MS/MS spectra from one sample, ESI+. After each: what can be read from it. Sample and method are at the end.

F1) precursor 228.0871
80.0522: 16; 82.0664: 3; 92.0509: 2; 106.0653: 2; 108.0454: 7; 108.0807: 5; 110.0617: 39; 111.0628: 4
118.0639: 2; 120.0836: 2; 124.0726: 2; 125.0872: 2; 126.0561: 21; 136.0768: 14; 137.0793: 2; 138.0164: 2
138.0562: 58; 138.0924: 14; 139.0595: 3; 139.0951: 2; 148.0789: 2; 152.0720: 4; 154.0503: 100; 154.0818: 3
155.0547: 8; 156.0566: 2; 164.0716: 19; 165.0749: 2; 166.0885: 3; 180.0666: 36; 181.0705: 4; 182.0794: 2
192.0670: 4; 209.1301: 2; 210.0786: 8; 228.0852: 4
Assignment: Ion formula C10H14NO5+; adduct and structure open. Elutes at 20 s.
Peak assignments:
m/z 228.0852 C10H14NO5+ (precursor)
m/z 180.0666 C9H10NO3+
m/z 164.0716 C9H10NO2+
m/z 154.0503 C7H8NO3+
m/z 138.0924 C8H12NO+
m/z 138.0562 C7H8NO2+
m/z 136.0768 C8H10NO+
m/z 126.0561 C6H8NO2+
m/z 108.0807 C7H10N+
m/z 108.0454 C6H6NO+

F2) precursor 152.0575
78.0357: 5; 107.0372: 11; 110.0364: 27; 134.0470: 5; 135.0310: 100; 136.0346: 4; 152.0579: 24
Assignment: Ion formula C5H6N5O+; adduct and structure open. Elutes at 21 s.
Peak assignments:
m/z 152.0579 C5H6N5O+ (precursor)
m/z 135.0310 C5H3N4O+
m/z 134.0470 C5H4N5+

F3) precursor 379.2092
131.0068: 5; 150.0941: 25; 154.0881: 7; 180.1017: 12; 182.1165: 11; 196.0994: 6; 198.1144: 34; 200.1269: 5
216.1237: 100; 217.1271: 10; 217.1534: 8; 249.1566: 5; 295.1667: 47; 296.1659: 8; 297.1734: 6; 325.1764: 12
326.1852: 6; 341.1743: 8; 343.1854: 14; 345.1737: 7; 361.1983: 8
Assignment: Likely formula C16H30N2O8 ([M+H]+, ion C16H31N2O8+). Elutes at 29 s.
Ranked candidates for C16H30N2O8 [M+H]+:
CC(C)C(NC(=O)C(NCC(=O)C(O)C(O)C(O)CO)C(C)C)C(=O)O (in silico) 0.10
CC(C)C(NC(=O)C(NCC1(O)OCC(O)C(O)C1O)C(C)C)C(=O)O (in silico) 0.04
none of these 0.86
Peak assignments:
m/z 361.1983 C16H29N2O7+
m/z 343.1854 C16H27N2O6+
m/z 325.1764 C16H25N2O5+
m/z 295.1667 C15H23N2O4+
m/z 216.1237 C10H18NO4+
m/z 198.1144 C10H16NO3+
m/z 180.1017 C10H14NO2+

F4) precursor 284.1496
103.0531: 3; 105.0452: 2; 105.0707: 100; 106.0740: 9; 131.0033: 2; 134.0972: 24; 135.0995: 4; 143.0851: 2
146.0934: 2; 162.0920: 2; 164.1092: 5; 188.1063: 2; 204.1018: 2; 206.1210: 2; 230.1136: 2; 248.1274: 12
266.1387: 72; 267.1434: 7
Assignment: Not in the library, but it fragments like a known compound (OCC(O)C(O)C(O)C(CO)NCCc1ccccc1) offset by -2.0157 = -H2. So [M+H]+ of C14H21NO5. Reads as two fewer hydrogens (one more ring or double bond). The scaffold is a hypothesis. Elutes at 40 s.
Peak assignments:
m/z 266.1387 C14H20NO4+
m/z 248.1274 C14H18NO3+
m/z 162.0920 C10H12NO+
m/z 134.0972 C9H12N+
m/z 105.0707 C8H9+

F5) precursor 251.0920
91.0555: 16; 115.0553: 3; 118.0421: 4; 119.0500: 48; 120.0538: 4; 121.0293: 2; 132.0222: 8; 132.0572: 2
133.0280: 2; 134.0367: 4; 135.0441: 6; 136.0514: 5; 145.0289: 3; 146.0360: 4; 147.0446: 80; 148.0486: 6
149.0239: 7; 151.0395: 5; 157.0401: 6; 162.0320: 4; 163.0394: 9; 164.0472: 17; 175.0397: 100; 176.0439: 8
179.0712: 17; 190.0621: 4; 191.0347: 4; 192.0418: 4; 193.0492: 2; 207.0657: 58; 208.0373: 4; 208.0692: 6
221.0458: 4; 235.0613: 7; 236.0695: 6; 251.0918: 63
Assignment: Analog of Sinapic acid (COc1cc(C=CC(=O)O)cc(OC)c1O); mass difference +26.0157, +C2H2. Likely C13H14O5, observed as [M+H]+. Probably C2H2 more (two carbons and a double bond); the site is not known. The formula is firmer than the structure. Elutes at 184 s.
Peak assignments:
m/z 251.0918 C13H15O5+ (precursor)
m/z 207.0657 C11H11O4+
m/z 193.0492 C10H9O4+
m/z 179.0712 C10H11O3+
m/z 175.0397 C10H7O3+
m/z 164.0472 C9H8O3+•
m/z 151.0395 C8H7O3+
m/z 149.0239 C8H5O3+
m/z 147.0446 C9H7O2+
m/z 145.0289 C9H5O2+
m/z 135.0441 C8H7O2+
m/z 121.0293 C7H5O2+
m/z 119.0500 C8H7O+
m/z 115.0553 C9H7+

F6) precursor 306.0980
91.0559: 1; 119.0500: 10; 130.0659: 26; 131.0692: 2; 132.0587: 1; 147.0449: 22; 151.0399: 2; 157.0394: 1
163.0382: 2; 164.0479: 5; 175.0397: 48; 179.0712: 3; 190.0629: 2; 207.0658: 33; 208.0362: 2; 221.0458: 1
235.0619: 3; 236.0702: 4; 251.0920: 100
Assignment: Tentative composition C15H16NO6+. Elutes at 188 s.
Ranked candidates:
O=C1OC2C(O)COC2(O)C1(O)Cc1c[nH]c2ccccc12 as [M+H]+ 0.12
O=C(O)C1OC([n+]2ccc3ccccc3c2)C(O)C(O)C1O as [M]+ (in silico) 0.05
O=C(O)C1OC([n+]2cccc3ccccc32)C(O)C(O)C1O as [M]+ (in silico) 0.05
none of these 0.78
Peak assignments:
m/z 251.0920 C13H15O5+
m/z 207.0658 C11H11O4+
m/z 175.0397 C10H7O3+
m/z 147.0449 C9H7O2+
m/z 130.0659 C9H8N+
m/z 119.0500 C8H7O+

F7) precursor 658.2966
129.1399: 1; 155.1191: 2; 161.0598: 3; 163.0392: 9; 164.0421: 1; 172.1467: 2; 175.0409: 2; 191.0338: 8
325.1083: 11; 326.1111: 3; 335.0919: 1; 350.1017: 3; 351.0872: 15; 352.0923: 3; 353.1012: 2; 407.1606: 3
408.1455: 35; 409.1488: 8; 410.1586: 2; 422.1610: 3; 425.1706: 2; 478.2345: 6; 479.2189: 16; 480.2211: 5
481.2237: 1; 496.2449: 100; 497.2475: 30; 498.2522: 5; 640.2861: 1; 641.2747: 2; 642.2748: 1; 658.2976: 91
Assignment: Likely formula C33H43N3O11 ([M+H]+, ion C33H44N3O11+). Elutes at 192 s.
Peak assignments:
m/z 658.2976 C33H44N3O11+ (precursor)
m/z 496.2449 C27H34N3O6+
m/z 479.2189 C27H31N2O6+
m/z 478.2345 C27H32N3O5+
m/z 408.1455 C23H22NO6+
m/z 351.0872 C20H15O6+
m/z 325.1083 C19H17O5+
m/z 191.0338 C10H7O4+
m/z 163.0392 C9H7O3+

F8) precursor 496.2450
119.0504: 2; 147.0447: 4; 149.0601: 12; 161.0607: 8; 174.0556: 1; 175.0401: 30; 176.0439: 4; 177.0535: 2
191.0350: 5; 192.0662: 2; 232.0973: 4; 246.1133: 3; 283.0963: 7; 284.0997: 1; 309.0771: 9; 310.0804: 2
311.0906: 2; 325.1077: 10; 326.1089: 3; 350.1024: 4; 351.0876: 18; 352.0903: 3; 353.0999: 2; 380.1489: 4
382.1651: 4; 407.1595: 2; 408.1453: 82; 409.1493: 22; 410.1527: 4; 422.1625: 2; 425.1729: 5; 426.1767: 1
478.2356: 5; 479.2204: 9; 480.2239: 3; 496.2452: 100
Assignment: Likely formula C27H33N3O6 ([M+H]+, ion C27H34N3O6+). Elutes at 217 s.
Ranked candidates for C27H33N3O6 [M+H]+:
COc1ccc2cc1Oc1cc(cc(OC)c1O)C=CC(=O)NCCCCNCCCNC(=O)C=C2 0.07
COc1cc2ccc1Oc1cc(cc(OC)c1O)C=CC(=O)NCCCCNCCCNC(=O)C=C2 (in silico) 0.05
COc1c2ccc(c1OC)Oc1cc(ccc1O)C=CC(=O)NCCCNCCCCNC(=O)C=C2 0.04
none of these 0.84
Peak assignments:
m/z 496.2452 C27H34N3O6+ (precursor)
m/z 479.2204 C27H31N2O6+
m/z 478.2356 C27H32N3O5+
m/z 425.1729 C23H25N2O6+
m/z 408.1453 C23H22NO6+
m/z 382.1651 C22H24NO5+
m/z 380.1489 C22H22NO5+
m/z 351.0876 C20H15O6+
m/z 350.1024 C20H16NO5+
m/z 325.1077 C19H17O5+
m/z 309.0771 C18H13O5+
m/z 232.0973 C13H14NO3+
m/z 191.0350 C10H7O4+
m/z 175.0401 C10H7O3+
m/z 161.0607 C10H9O2+
m/z 149.0601 C9H9O2+
m/z 147.0447 C9H7O2+

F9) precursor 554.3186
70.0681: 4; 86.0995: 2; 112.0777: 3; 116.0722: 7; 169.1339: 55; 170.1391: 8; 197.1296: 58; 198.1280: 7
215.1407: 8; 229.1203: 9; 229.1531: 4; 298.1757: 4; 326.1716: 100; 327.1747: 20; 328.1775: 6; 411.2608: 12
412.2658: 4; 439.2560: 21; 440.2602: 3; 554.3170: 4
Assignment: No confident match or formula. Elutes at 222 s.

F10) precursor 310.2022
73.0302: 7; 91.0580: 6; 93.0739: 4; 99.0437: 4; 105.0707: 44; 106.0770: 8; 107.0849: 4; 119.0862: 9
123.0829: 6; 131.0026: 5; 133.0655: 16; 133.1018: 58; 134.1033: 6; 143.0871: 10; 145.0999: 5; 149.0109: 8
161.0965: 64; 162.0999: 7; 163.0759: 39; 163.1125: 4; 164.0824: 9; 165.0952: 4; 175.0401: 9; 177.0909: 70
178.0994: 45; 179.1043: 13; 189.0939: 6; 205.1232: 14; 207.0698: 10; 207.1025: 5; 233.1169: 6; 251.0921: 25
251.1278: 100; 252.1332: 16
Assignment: Ion formula C17H28NO4+; adduct and structure open. Elutes at 246 s.
Peak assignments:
m/z 251.1278 C14H19O4+
m/z 233.1169 C14H17O3+
m/z 207.1025 C12H15O3+
m/z 205.1232 C13H17O2+
m/z 178.0994 C11H14O2+•
m/z 177.0909 C11H13O2+
m/z 163.1125 C11H15O+
m/z 163.0759 C10H11O2+
m/z 161.0965 C11H13O+
m/z 143.0871 C11H11+
m/z 133.1018 C10H13+
m/z 133.0655 C9H9O+
m/z 119.0862 C9H11+
m/z 107.0849 C8H11+
m/z 105.0707 C8H9+
m/z 99.0437 C5H7O2+

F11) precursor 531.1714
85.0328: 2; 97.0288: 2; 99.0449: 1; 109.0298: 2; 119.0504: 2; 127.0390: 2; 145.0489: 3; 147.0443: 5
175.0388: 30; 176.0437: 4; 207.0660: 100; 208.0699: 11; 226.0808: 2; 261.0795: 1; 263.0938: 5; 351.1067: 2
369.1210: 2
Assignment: Ion formula C23H31O14+; adduct and structure open. Elutes at 251 s.
Peak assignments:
m/z 263.0938 C14H15O5+
m/z 207.0660 C11H11O4+
m/z 175.0388 C10H7O3+
m/z 147.0443 C9H7O2+

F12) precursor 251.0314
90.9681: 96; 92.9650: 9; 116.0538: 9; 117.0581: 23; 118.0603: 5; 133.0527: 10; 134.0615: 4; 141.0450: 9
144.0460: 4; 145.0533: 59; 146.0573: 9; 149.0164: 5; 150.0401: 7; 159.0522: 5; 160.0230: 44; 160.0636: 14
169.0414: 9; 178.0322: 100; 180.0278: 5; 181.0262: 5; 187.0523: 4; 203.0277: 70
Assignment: Likely formula C11H10N2OS2 ([M+H]+, ion C11H11N2OS2+). Elutes at 296 s.
Ranked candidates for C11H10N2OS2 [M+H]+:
spirobrassinin, CSC1=NCC2(S1)C(=O)Nc1ccccc12 0.22
CSC1=NCC2(Nc3ccccc3C2=O)S1 0.07
none of these 0.71
Peak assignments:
m/z 203.0277 C10H7N2OS+
m/z 178.0322 C9H8NOS+
m/z 160.0636 C9H8N2O+•
m/z 160.0230 C9H6NS+
m/z 149.0164 C7H5N2S+
m/z 145.0533 C9H7NO+•
m/z 144.0460 C9H6NO+
m/z 141.0450 C9H5N2+
m/z 134.0615 C8H8NO+
m/z 117.0581 C8H7N+•
m/z 90.9681 C2H3S2+

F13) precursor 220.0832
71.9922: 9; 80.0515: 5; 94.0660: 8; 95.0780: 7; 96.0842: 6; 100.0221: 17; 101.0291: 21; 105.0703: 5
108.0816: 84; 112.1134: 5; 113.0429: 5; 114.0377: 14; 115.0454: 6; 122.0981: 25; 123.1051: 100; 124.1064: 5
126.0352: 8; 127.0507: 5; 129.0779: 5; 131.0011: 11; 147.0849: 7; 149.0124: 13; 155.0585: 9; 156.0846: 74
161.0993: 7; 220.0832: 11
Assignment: Tentative: 7-Methylsulfinylheptyl isothiocyanate (C9H17NOS2, [M+H]+), C(CCCCCN=C=S)CS(C)=O, or a close isomer. Elutes at 302 s.
Peak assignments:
m/z 220.0832 C9H18NOS2+ (precursor)
m/z 156.0846 C8H14NS+
m/z 147.0849 C7H15OS+
m/z 114.0377 C5H8NS+
m/z 112.1134 C7H14N+
m/z 108.0816 C7H10N+
m/z 100.0221 C4H6NS+

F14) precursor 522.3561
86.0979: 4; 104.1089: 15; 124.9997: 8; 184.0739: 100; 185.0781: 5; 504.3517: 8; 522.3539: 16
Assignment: C26H52NO7P, seen as [M+H]+: LPC 18:1. The chain is known only by its carbons and double bonds. Elutes at 430 s.
Peak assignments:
m/z 522.3539 C26H53NO7P+ (precursor)
m/z 184.0739 C5H15NO4P+
m/z 124.9997 C2H6O4P+

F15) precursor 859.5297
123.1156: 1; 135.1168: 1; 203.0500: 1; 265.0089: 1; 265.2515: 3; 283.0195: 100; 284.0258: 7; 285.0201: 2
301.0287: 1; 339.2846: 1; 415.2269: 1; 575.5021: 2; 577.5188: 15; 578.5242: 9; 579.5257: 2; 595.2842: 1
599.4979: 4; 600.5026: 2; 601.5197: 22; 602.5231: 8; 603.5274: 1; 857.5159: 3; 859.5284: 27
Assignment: Likely formula C43H81O13P ([M+Na]+, ion C43H81NaO13P+). Elutes at 488 s.
Peak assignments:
m/z 859.5284 C43H81NaO13P+ (precursor)
m/z 283.0195 C6H13NaO9P+

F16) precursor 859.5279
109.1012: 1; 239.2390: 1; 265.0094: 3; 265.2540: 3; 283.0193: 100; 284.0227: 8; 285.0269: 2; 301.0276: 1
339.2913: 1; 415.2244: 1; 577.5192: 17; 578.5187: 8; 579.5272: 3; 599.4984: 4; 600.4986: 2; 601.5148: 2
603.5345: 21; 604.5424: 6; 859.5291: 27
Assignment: Likely formula C43H81O13P ([M+Na]+, ion C43H81NaO13P+). Likely class: Glycerophospholipids. Elutes at 518 s.
Peak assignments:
m/z 859.5291 C43H81NaO13P+ (precursor)
m/z 283.0193 C6H13NaO9P+

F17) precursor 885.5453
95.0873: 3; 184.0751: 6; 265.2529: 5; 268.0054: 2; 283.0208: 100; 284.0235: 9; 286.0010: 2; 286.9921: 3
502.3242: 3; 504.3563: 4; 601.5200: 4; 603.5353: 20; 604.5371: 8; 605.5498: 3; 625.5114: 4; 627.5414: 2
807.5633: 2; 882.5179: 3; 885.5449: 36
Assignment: Likely formula C45H83O13P ([M+Na]+, ion C45H83NaO13P+). Likely class: Glycerophospholipids. Elutes at 549 s.

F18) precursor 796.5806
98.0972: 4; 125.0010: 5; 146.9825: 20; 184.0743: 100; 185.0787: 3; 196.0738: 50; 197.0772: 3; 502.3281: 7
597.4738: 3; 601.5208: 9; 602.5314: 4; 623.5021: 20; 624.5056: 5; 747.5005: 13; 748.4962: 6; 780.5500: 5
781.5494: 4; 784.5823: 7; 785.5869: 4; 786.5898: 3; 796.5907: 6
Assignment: Likely formula C45H82NO8P ([M+H]+, ion C45H83NO8P+). Elutes at 556 s.
Peak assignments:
m/z 796.5907 C45H83NO8P+ (precursor)
m/z 623.5021 C34H72O7P+
m/z 601.5208 C39H69O4+
m/z 502.3281 C26H49NO6P+
m/z 196.0738 C6H15NO4P+
m/z 184.0743 C5H15NO4P+
m/z 125.0010 C2H6O4P+

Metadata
Source given for the study: food metagenome
Instrument: maXis
Food category: food_source_plant
Method: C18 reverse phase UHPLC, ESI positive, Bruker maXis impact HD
Material: wasabi_paste
Extract: ethanol-water (19:1)
Setting: solid material, frozen
Dataset: GFOP - Food - Beverage - Data set 1
